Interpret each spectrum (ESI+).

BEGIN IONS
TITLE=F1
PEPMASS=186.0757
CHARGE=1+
56.068 5
75.892 5
79.103 4
84.044 8 C4H6NO+ (C4H6O3 lost)
126.054 67 C6H8NO2+ (C2H4O2 lost)
126.973 5
138.054 12 C7H8NO2+ (CH4O2 lost)
140.069 14 C7H10NO2+ (CH2O2 lost)
144.065 47 C6H10NO3+ (C2H2O lost)
144.996 8
156.055 5
162.963 28
168.065 23 C8H10NO3+ (H2O lost)
186.074 100 precursor
END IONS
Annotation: Ion formula C8H12NO4+; adduct and structure open. Retention time: 0.8 min.

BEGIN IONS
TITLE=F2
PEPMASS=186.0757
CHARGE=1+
65.995 7
91.894 8
98.060 8 C5H8NO+ (C3H4O3 lost)
105.904 7
126.054 78 C6H8NO2+ (C2H4O2 lost)
127.038 7 C6H7O3+ (C2H5NO lost)
128.094 8
130.158 13
138.055 14 C7H8NO2+ (CH4O2 lost)
140.070 24 C7H10NO2+ (CH2O2 lost)
144.065 50 C6H10NO3+ (C2H2O lost)
168.065 30 C8H10NO3+ (H2O lost)
168.101 8
186.075 100 precursor
END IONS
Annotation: Ion formula C8H12NO4+; adduct and structure open. Retention time: 1.2 min.

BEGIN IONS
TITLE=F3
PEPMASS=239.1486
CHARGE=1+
89.059 100 C4H9O2+ (C6H14O4 lost)
107.070 10 C4H11O3+ (C6H12O3 lost)
133.085 69 C6H13O3+ (C4H10O3 lost)
151.096 8 C6H15O4+ (C4H8O2 lost)
177.111 7 C8H17O4+ (C2H6O2 lost)
195.122 5 C8H19O5+ (C2H4O lost)
239.148 10 precursor
END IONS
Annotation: Ion formula C10H23O6+; adduct and structure open. Likely class: Organooxygen compounds. Possibly formed in the source. Retention time: 2.3 min.

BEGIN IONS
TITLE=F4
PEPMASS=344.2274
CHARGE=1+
50.949 5
79.012 5
87.044 5 C4H7O2+
89.059 70 C4H9O2+ (piece *CCOCCO)
107.070 9 C4H11O3+ (piece *OCCOCCO)
128.869 5
133.085 100 C6H13O3+ (piece *CCOCCOCCO)
152.157 5
177.111 26 C8H17O4+ (piece *CCOCCOCCOCCO)
183.930 6
215.963 5
230.778 5
239.147 8 C10H23O6+ (piece *OCCOCCOCCOCCOCCO)
246.060 5
267.332 5
273.930 5
293.909 5
298.787 5
326.786 6
327.201 26 C14H31O8+ (NH3 lost)
336.384 5
END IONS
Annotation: [M+NH4]+ of C14H30O8: heptaethylene glycol, OCCOCCOCCOCCOCCOCCOCCO. Likely class: Organooxygen compounds. Retention time: 2.9 min.
Possible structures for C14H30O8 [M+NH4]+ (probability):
- heptaethylene glycol, OCCOCCOCCOCCOCCOCCOCCO: 93%
- other: 7%

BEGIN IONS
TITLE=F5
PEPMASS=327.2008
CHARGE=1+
87.043 2
89.059 100 C4H9O2+
98.984 2
107.070 10 C4H11O3+
133.085 96 C6H13O3+ (C8H18O5 lost)
151.096 3
177.112 18 C8H17O4+ (C6H14O4 lost)
239.151 3
327.204 4 precursor
END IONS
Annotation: Ion formula C14H31O8+; adduct and structure open. Retention time: 3.0 min.

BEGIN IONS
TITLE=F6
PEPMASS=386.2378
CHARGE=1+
87.043 19 C4H7O2+
89.059 59 C4H9O2+
103.038 97 C4H7O3+
107.070 6 C4H11O3+
121.085 6 C5H13O3+
131.070 15 C6H11O3+
133.085 100 C6H13O3+
147.064 35 C6H11O4+
151.882 6
161.970 6
163.095 17 C7H15O4+
175.095 18 C8H15O4+
177.111 24 C8H17O4+
183.934 6
187.995 6
207.122 17 C9H19O5+ (C7H17NO4 lost)
209.138 7 C9H21O5+ (C7H15NO4 lost)
217.097 6
231.967 7
268.890 6
295.175 7 C13H27O7+ (C3H9NO2 lost)
341.178 31 C14H29O9+ (C2H7N lost)
END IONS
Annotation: Likely formula C16H32O9 ([M+NH4]+, ion C16H36NO9+). Likely class: Carboxylic acids and derivatives. Retention time: 3.0 min.
Possible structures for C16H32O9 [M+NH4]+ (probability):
- CCOC(=O)COCCOCCOCCOCCOCCOCCO: 47%
- COC(=O)CCOCCOCCOCCOCCOCCOCCO: 4%
- OCCOCCOCCOC=COCCOCCOCCOCCO (in silico): 3%
- other: 46%

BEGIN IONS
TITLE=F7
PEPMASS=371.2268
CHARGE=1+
87.044 4 C4H7O2+
89.059 100 C4H9O2+ (piece *CCOCCO)
107.070 9 C4H11O3+ (piece *OCCOCCO)
133.085 84 C6H13O3+ (piece *CCOCCOCCO)
151.096 3
177.111 14 C8H17O4+ (piece *CCOCCOCCOCCO)
END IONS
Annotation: [M+H]+ of C16H34O9: Octaethylene glycol, OCCOCCOCCOCCOCCOCCOCCOCCO. Likely class: Organooxygen compounds. Retention time: 3.2 min.
Possible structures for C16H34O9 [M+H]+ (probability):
- Octaethylene glycol, OCCOCCOCCOCCOCCOCCOCCOCCO: 92%
- other: 8%

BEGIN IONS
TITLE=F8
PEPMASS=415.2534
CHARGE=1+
87.044 4
89.059 100 C4H9O2+ (piece *CCOCCO)
107.070 10 C4H11O3+ (piece *OCCOCCO)
131.070 3
133.085 82 C6H13O3+ (piece *CCOCCOCCO)
177.111 14 C8H17O4+ (piece *CCOCCOCCOCCO)
END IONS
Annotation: [M+H]+ of C18H38O10: Nonaethylene glycol, OCCOCCOCCOCCOCCOCCOCCOCCOCCO. Retention time: 3.4 min.
Possible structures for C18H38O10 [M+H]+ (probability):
- Nonaethylene glycol, OCCOCCOCCOCCOCCOCCOCCOCCOCCO: 92%
- other: 8%

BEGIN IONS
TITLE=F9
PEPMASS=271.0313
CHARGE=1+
108.044 11 C6H6NO+ (C3H5N3OS2 lost)
156.011 100 C6H6NO2S+ (piece *S(=O)(=O)c1ccc(N)cc1)
271.031 10 precursor
END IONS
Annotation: [M+H]+ of C9H10N4O2S2: sulfamethizole, Cc1nnc(NS(=O)(=O)c2ccc(N)cc2)s1. Likely class: Benzene and substituted derivatives. Retention time: 3.5 min.
Possible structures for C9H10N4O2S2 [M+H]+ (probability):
- sulfamethizole, Cc1nnc(NS(=O)(=O)c2ccc(N)cc2)s1: 93%
- other: 7%

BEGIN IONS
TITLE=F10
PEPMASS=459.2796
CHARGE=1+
87.044 6 C4H7O2+
89.059 100 C4H9O2+ (piece *CCOCCO)
107.070 9 C4H11O3+ (piece *OCCOCCO)
130.086 2
131.070 2
133.085 84 C6H13O3+ (piece *CCOCCOCCO)
177.111 11 C8H17O4+ (piece *CCOCCOCCOCCO)
END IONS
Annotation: [M+H]+ of C20H42O11: decaethylene glycol, OCCOCCOCCOCCOCCOCCOCCOCCOCCOCCO. Retention time: 3.6 min.
Possible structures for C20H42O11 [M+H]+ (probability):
- decaethylene glycol, OCCOCCOCCOCCOCCOCCOCCOCCOCCOCCO: 92%
- other: 8%

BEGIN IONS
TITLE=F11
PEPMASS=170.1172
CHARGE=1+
51.047 4
57.035 2
79.054 3 C6H7+ (C3H9NO2 lost)
79.080 3
83.085 8 C6H11+ (C3H5NO2 lost)
93.069 5 C7H9+ (C2H7NO2 lost)
94.132 3
97.101 19 C7H13+ (C2H3NO2 lost)
107.085 25 C8H11+ (CH5NO2 lost)
109.101 2 C8H13+ (CH3NO2 lost)
124.112 17 C8H14N+ (CH2O2 lost)
125.096 35 C8H13O+ (CH3NO lost)
128.069 7 C6H10NO2+ (C3H6 lost)
128.950 28
135.080 19 C9H11O+ (H2O + NH3 lost)
142.122 32 C8H16NO+ (CO lost)
146.961 30
146.973 4
152.069 7
152.106 11 C9H14NO+ (H2O lost)
153.090 17 C9H13O2+ (NH3 lost)
170.117 100 precursor
END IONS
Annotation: Ion formula C9H16NO2+; adduct and structure open. Retention time: 3.7 min.
Possible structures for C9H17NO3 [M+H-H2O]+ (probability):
- 9-amino-9-oxononanoic acid, NC(=O)CCCCCCCC(=O)O: 10%
- other: 90%

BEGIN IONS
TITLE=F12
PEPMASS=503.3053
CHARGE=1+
51.998 4
56.986 2
61.025 2
64.008 2
71.880 2
87.044 10 C4H7O2+
89.059 100 C4H9O2+ (piece *CCOCCO)
107.070 9 C4H11O3+ (piece *OCCOCCO)
111.943 2
118.114 2
131.070 5 C6H11O3+
133.085 81 C6H13O3+ (piece *CCOCCOCCO)
177.111 15 C8H17O4+ (piece *CCOCCOCCOCCO)
241.920 3
440.702 3
END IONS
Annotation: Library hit: undecaethylene glycol; C22H46O12; [M+H]+; OCCOCCOCCOCCOCCOCCOCCOCCOCCOCCOCCO. (Organooxygen compounds). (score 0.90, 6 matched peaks). Retention time: 3.8 min.

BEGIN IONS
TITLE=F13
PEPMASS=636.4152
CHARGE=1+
56.060 4
56.932 5
87.044 12 C4H7O2+
89.059 83 C4H9O2+
107.070 10 C4H11O3+
117.935 5
131.070 9 C6H11O3+
133.085 100 C6H13O3+
143.936 4
151.054 5 C12H7+
177.111 23 C8H17O4+
198.086 5
221.137 7 C10H21O5+
223.990 5
259.937 5
306.806 5
336.119 5
359.083 4
475.766 5
487.768 5
END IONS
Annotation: Likely formula C28H58O14 ([M+NH4]+, ion C28H62NO14+). Likely class: Organooxygen compounds. Retention time: 4.0 min.
Possible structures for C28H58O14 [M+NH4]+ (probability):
- CCOCCOCCOCCOCCOCCOCCOCCOCCOCCOCCOCCOCCOCCO: 19%
- OCCOCCOCCOCCOCCOCCOCCCCOCCOCCOCCOCCOCCOCCO (in silico): 13%
- other: 68%

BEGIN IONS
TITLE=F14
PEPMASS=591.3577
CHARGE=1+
67.058 3
87.044 10 C4H7O2+
89.059 100 C4H9O2+
104.849 3
107.070 9
111.149 3
131.070 4 C6H11O3+
133.085 81 C6H13O3+
177.112 15 C8H17O4+
188.940 3
192.882 4
283.044 3
291.213 3
445.495 3
549.907 3
END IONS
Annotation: Level 3: C26H54O14 | [M+H]+ | HO-PEG13-OH or isomer | OCCOCCOCCOCCOCCOCCOCCOCCOCCOCCOCCOCCOCCO. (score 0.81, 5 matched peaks). Retention time: 4.0 min.

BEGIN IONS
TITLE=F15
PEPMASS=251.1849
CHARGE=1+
57.034 6 C3H5O+ (C9H22O4 lost)
59.047 15
59.049 100 C3H7O+ (C9H20O4 lost)
64.981 7
72.948 6
104.850 7
117.090 69 C6H13O2+ (C6H14O3 lost)
138.927 6
177.127 8
178.184 7
193.083 22
202.794 7
205.255 7
227.939 7
233.116 11
END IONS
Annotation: Likely formula C12H26O5 ([M+H]+, ion C12H27O5+). Likely class: Organooxygen compounds. Retention time: 4.1 min.
Possible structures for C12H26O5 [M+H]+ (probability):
- Tetrapropylene glycol, CC(O)COC(C)COC(C)COC(C)CO: 46%
- CC(O)COC(C)COCC(C)OCC(C)O: 9%
- CC(O)COCC(C)OC(C)COCC(C)O: 5%
- other: 40%

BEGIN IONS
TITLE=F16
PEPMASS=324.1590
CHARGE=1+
58.893 2
62.073 2
67.921 2
82.027 2
83.018 2
107.936 2
161.986 2
196.024 2
215.924 2
221.095 39 C16H13O+ (C4H9NO2 lost)
237.090 88 C16H13O2+ (C4H9NO lost)
260.708 2
265.085 33 C17H13O3+ (C3H9N lost)
283.095 2
301.180 2
301.760 2
324.158 100 precursor
END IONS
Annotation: Ion formula C20H22NO3+; adduct and structure open. Retention time: 4.3 min.

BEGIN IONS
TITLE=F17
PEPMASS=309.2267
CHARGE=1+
57.034 5 C3H5O+
59.046 16
59.049 100 C3H7O+
112.112 8
116.067 5
117.090 67 C6H13O2+ (C9H20O4 lost)
149.079 4
185.027 5
251.127 5
279.924 4
291.159 7
END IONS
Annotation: Likely formula C15H32O6 ([M+H]+, ion C15H33O6+). Retention time: 4.9 min.
Possible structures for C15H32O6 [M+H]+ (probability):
- PPG (5), CC(O)COC(C)COC(C)COC(C)COC(C)CO: 30%
- CC(O)COCC(C)OC(C)COCC(C)OC(C)CO: 6%
- CC(O)COC(C)COCC(C)OCC(C)OCC(C)O: 5%
- other: 59%

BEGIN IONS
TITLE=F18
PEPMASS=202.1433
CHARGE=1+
97.101 8 C7H13+ (C3H7NO3 lost)
107.085 7 C8H11+ (C2H9NO3 lost)
125.095 24 C8H13O+ (C2H7NO2 lost)
135.080 11 C9H11O+ (CH9NO2 lost)
142.122 12 C8H16NO+ (C2H4O2 lost)
142.158 55
143.106 2
146.154 3
152.107 5 C9H14NO+ (CH6O2 lost)
153.091 16 C9H13O2+ (CH7NO lost)
157.121 3
170.117 100 C9H16NO2+ (CH4O lost)
171.101 5 C9H15O3+ (CH5N lost)
184.205 4
188.127 2
202.143 3 precursor
END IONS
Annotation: Ion formula C10H20NO3+; adduct and structure open. Retention time: 5.0 min.
Possible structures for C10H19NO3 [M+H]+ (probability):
- methyl 9-amino-9-oxononanoate, COC(=O)CCCCCCCC(N)=O: 43%
- other: 57%

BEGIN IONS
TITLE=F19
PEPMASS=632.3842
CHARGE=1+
89.059 16 C4H9O2+
107.960 6
124.017 6
133.085 14 C6H13O3+
139.128 6
174.193 6
184.106 7
201.111 100 C10H17O4+
202.091 6
232.069 6
245.137 28 C12H21O5+
269.046 6
289.163 23 C14H25O6+
344.885 8
511.413 5
END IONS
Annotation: Likely formula C28H54O14 ([M+NH4]+, ion C28H58NO14+). Retention time: 5.6 min.
Possible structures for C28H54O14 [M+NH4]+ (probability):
- O=C(O)CCCCCCC(=O)OCCOCCOCCOCCOCCOCCOCCOCCOCCOCCO (in silico): 17%
- C=C(C)C(=O)OCCOCCOCCOCCOCCOCCOCCOCCOCCOCCOCCOCCO: 8%
- other: 75%

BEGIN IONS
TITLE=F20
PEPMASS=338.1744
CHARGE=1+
219.080 3
251.106 100 C17H15O2+ (C4H9NO lost)
279.101 12 C18H15O3+ (C3H9N lost)
315.116 8
338.173 49 precursor
END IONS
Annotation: Best ion formula, uncertain: C21H24NO3+. Retention time: 5.7 min.

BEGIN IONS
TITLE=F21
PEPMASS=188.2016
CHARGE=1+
57.070 4 C4H9+ (C7H17NO lost)
58.065 11 C3H8N+ (C8H18O lost)
71.085 10 C5H11+ (C6H15NO lost)
76.075 45 C3H10NO+ (C8H16 lost)
128.070 1
146.081 2
188.200 100 precursor
END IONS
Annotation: Likely formula C11H25NO ([M+H]+, ion C11H26NO+). Retention time: 5.9 min.

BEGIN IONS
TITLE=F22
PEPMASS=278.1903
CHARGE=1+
84.080 3 C5H10N+ (C15H14 lost)
91.054 6 C7H7+ benzyl/tropylium
105.070 6 C8H9+ (C12H15N lost)
117.070 7 C9H9+ (C11H15N lost)
129.070 1
155.085 2 C12H11+ (C8H13N lost)
179.085 1 C14H11+ (C6H13N lost)
191.085 4 C15H11+ (C5H13N lost)
193.101 1
205.101 1 C16H13+ (piece *C=C1c2ccccc2CCc2ccccc21)
207.117 1
218.109 1
233.132 26 C18H17+ (C2H7N lost)
234.136 4
278.190 100 precursor
END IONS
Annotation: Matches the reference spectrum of Amitriptyline. Formula C20H23N, ion [M+H]+, structure CN(C)CCC=C1c2ccccc2CCc2ccccc21. Class: Benzenoids > Dibenzocycloheptenes. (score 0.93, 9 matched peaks). Retention time: 6.3 min.

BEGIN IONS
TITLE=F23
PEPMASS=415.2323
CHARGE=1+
79.054 5 C6H7+
96.036 5
97.101 44 C7H13+
107.086 17 C8H11+
125.096 93 C8H13O+
135.080 8 C9H11O+
140.183 5
141.953 5
143.107 10 C8H15O2+
149.995 5
152.024 6
153.091 10 C9H13O2+
171.101 25 C9H15O3+
185.217 6
189.112 100 C9H17O4+
201.981 5
227.127 30 C12H19O4+ (C9H16O4 lost)
228.232 25
246.887 5
256.712 6
415.230 38 precursor
END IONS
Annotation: Ion formula C21H35O8+; adduct and structure open. Retention time: 7.1 min.

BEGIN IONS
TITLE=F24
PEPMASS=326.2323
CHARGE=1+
109.101 8 C8H13+
121.100 21 C9H13+
133.101 13 C10H13+ (C8H19NO4 lost)
135.117 22 C10H15+ (C8H17NO4 lost)
145.101 9 C11H13+ (C7H19NO4 lost)
147.117 10 C11H15+ (C7H17NO4 lost)
161.132 7 C12H17+ (C6H15NO4 lost)
163.112 7 C11H15O+ (C7H17NO3 lost)
175.112 13 C12H15O+ (C6H17NO3 lost)
181.122 9 C11H17O2+ (C7H15NO2 lost)
193.121 8 C12H17O2+ (C6H15NO2 lost)
227.179 21 C17H23+ (CH9NO4 lost)
237.165 14
245.189 21 C17H25O+ (CH7NO3 lost)
255.174 38 C18H23O+ (H9NO3 lost)
263.200 61 C17H27O2+ (CH5NO2 lost)
272.200 15 C18H26NO+ (3 H2O lost)
273.184 100 C18H25O2+ (2 H2O + NH3 lost)
290.211 21 C18H28NO2+ (2 H2O lost)
291.194 81 C18H27O3+ (H2O + NH3 lost)
309.207 8
326.233 11 precursor
END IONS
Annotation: Ion formula C18H32NO4+; adduct and structure open. Retention time: 7.1 min.

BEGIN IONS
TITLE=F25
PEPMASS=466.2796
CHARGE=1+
88.039 3 C3H6NO2+
97.064 10 C6H9O+
141.091 2
142.086 2
167.106 4 C10H15O2+
184.096 40 C9H14NO3+
202.107 9 C9H16NO4+
209.117 5 C12H17O3+
240.158 3
265.179 5 C16H25O3+
291.174 2
294.169 3 C16H24NO4+ (C9H16O3 lost)
309.186 4
327.194 14
361.238 3
370.236 8 C23H32NO3+ (C2H8O4 lost)
388.248 6 C23H34NO4+ (C2H6O3 lost)
412.251 3
430.257 20 C25H36NO5+ (2 H2O lost)
448.268 81 C25H38NO6+ (H2O lost)
466.278 100 precursor
END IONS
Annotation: Ion formula C25H40NO7+; adduct and structure open. Retention time: 7.4 min.

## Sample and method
MS platform: Q Exactive
Run type: blank
Title: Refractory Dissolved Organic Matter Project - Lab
Tags: dissolved organic matter
